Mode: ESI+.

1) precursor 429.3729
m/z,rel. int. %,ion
137.096,3.7,C9H13O+
163.110,5.5,
165.090,40.7,C10H13O2+
166.091,4.9,
175.111,3.6,C12H15O+
177.091,7.6,C11H13O2+
191.105,5.9,
205.122,7.1,C13H17O2+
219.141,6.1,
429.374,100.0,C29H49O2+ precursor
Call: The ion is C29H49O2+. Likely class: Prenol lipids. Confidence 0.99. Retention time: 9.1 min.
Candidates, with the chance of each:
Cc1c(C)c2c(c(C)c1O)C=CC(C)(CCCC(C)CCCC(C)CCCC(C)C)O2 as [M+H]+, p=0.12
Tocopherylquinone, CC1=C(C)C(=O)C(CCC(C)(O)CCCC(C)CCCC(C)CCCC(C)C)=C(C)C1=O as [M+H-H2O]+, p=0.09
Cc1c(C)c2c(c(C)c1O)CCC(C)(CCCC(C)CCCC(C)CCCC(C)(C)O)O2 as [M+H-H2O]+, p=0.04
13-hydroxy-alpha-tocopherol, Cc1c(C)c2c(c(C)c1O)CCC(C)(CCCC(C)CCCC(C)CCCC(C)CO)O2 as [M+H-H2O]+, p=0.03
something else, p=0.72

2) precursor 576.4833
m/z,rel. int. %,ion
199.170,6.8,C12H23O2+
227.200,100.0,C14H27O2+
228.203,10.8,
255.229,5.7,
576.484,8.4,C32H66NO7+ precursor
Call: The ion is C32H66NO7+. This ion alone may not settle the call. Confidence 0.92. Retention time: 9.2 min.

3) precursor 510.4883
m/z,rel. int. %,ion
196.205,11.0,C13H26N+
208.206,100.0,C14H26N+
209.212,15.0,
226.215,24.7,C14H28NO+
236.242,14.1,
474.473,6.9,
475.472,6.1,
492.476,43.9,C32H62NO2+
493.479,13.4,
494.485,9.4,
Call: Ion C32H64NO3+, likely [M+H]+ of C32H63NO3; structure open. Likely class: Sphingolipids. Confidence 0.95. Retention time: 9.3 min.

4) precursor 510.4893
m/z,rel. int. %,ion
196.204,11.6,
208.206,100.0,C14H26N+
209.208,27.9,
226.216,13.1,C14H28NO+
228.203,5.9,
474.465,15.6,C32H60NO+
475.477,10.6,
492.478,93.8,C32H62NO2+
493.480,24.7,
494.491,5.5,
Call: Ion C32H64NO3+, likely [M+H]+ of C32H63NO3; structure open. Confidence 0.96. Retention time: 9.3 min.

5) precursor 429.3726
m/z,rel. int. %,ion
149.096,11.3,C10H13O+
163.111,16.3,C11H15O+
165.091,84.1,C10H13O2+
166.093,6.8,
167.066,8.5,
176.081,8.3,
177.089,7.2,
203.107,7.2,C13H15O2+
427.307,10.1,
429.373,100.0,C29H49O2+ precursor
Call: The ion is C29H49O2+. Confidence 0.99. Retention time: 9.3 min.

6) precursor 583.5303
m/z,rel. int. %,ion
123.120,11.8,
185.148,14.0,
248.243,8.4,
265.252,66.5,C18H33O+
283.263,100.0,C18H35O2+
284.264,21.2,
299.258,14.9,C18H35O3+
524.499,12.6,
528.497,13.1,
547.504,13.6,C36H67O3+
Call: The ion is C36H71O5+. Likely class: Fatty Acyls. Confidence 0.98. Retention time: 9.6 min.
Candidates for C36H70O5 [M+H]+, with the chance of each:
12-(12-hydroxyoctadecanoyloxy)octadecanoic acid, CCCCCCC(O)CCCCCCCCCCC(=O)OC(CCCCCC)CCCCCCCCCCC(=O)O, p=0.09
2-(2-hexadecanoyloxyethoxy)ethyl hexadecanoate, CCCCCCCCCCCCCCCC(=O)OCCOCCOC(=O)CCCCCCCCCCCCCCC, p=0.04
something else, p=0.87

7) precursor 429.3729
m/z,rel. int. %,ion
149.095,6.9,C10H13O+
163.111,9.0,C11H15O+
165.090,64.1,C10H13O2+
166.095,6.0,
177.090,6.4,C11H13O2+
191.107,4.9,C12H15O2+
205.121,8.0,C13H17O2+
219.141,4.4,
427.304,4.7,
429.372,100.0,C29H49O2+ precursor
Call: The ion is C29H49O2+. Likely class: Prenol lipids. Confidence 0.99. Retention time: 9.7 min.
Candidates, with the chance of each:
Cc1c(C)c2c(c(C)c1O)C=CC(C)(CCCC(C)CCCC(C)CCCC(C)C)O2 as [M+H]+, p=0.12
Tocopherylquinone, CC1=C(C)C(=O)C(CCC(C)(O)CCCC(C)CCCC(C)CCCC(C)C)=C(C)C1=O as [M+H-H2O]+, p=0.09
Cc1c(C)c2c(c(C)c1O)CCC(C)(CCCC(C)CCCC(C)CCCC(C)(C)O)O2 as [M+H-H2O]+, p=0.04
13-hydroxy-alpha-tocopherol, Cc1c(C)c2c(c(C)c1O)CCC(C)(CCCC(C)CCCC(C)CCCC(C)CO)O2 as [M+H-H2O]+, p=0.03
something else, p=0.72

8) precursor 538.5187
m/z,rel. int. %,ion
82.064,9.8,
208.207,33.2,
209.206,11.3,
264.269,72.3,C18H34N+
265.270,12.9,
282.279,20.5,C18H36NO+
490.488,8.0,
520.507,100.0,C34H66NO2+
521.508,35.4,
522.520,15.7,
Call: Lipid: Cer 34:1;O2 (C34H67NO3, [M+H]+). Retention time: 9.9 min.

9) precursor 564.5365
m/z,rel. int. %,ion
196.211,11.5,
208.205,100.0,C14H26N+
209.213,8.3,
226.215,13.5,C14H28NO+
528.506,7.0,
546.526,79.2,C36H68NO2+
547.524,39.0,
548.526,11.9,
561.323,30.3,
562.334,16.6,
Call: Ion C36H70NO3+, likely [M+H]+ of C36H69NO3; structure open. Likely class: Sphingolipids. Confidence 0.96. Retention time: 9.9 min.

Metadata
Species: Homo sapiens
Mass spectrometer: maXis impact HD
This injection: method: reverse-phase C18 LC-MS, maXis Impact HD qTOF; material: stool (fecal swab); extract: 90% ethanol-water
Dataset: American Gut Phase 1 - Metabolomics
MassIVE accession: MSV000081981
